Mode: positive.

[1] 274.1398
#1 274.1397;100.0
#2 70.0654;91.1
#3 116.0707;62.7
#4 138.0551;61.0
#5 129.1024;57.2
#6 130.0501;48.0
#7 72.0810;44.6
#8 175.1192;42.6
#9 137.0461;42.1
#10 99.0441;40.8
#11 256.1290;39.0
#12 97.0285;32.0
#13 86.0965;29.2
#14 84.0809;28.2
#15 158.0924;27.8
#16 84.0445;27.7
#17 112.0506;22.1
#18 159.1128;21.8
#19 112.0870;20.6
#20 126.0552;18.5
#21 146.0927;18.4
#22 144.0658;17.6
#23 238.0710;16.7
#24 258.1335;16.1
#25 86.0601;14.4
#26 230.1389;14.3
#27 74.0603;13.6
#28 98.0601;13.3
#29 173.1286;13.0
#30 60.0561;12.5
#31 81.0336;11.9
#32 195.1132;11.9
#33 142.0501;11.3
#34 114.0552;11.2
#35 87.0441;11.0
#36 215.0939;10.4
Likely formula C11H19N3O5 ([M+H]+, ion C11H20N3O5+). tR 20 s.
Peak assignments: 274.1397: C11H20N3O5+ (precursor) | 256.1290: C11H18N3O4+ | 195.1132: C10H15N2O2+ | 173.1286: C8H17N2O2+ | 159.1128: C7H15N2O2+ | 158.0924: C6H12N3O2+ | 146.0927: C5H12N3O2+ | 144.0658: C6H10NO3+ | 142.0501: C6H8NO3+ | 138.0551: C7H8NO2+ | 130.0501: C5H8NO3+ | 129.1024: C6H13N2O+ | 126.0552: C6H8NO2+ | 116.0707: C5H10NO2+ | 114.0552: C5H8NO2+ | 112.0870: C5H10N3+ | 112.0506: C4H6N3O+ | 99.0441: C5H7O2+ | 98.0601: C5H8NO+ | 97.0285: C5H5O2+ | 87.0441: C4H7O2+ | 86.0965: C5H12N+ | 86.0601: C4H8NO+ | 84.0809: C5H10N+ | 84.0445: C4H6NO+ | 81.0336: C5H5O+ | 74.0603: C3H8NO+ | 72.0810: C4H10N+ | 70.0654: C4H8N+

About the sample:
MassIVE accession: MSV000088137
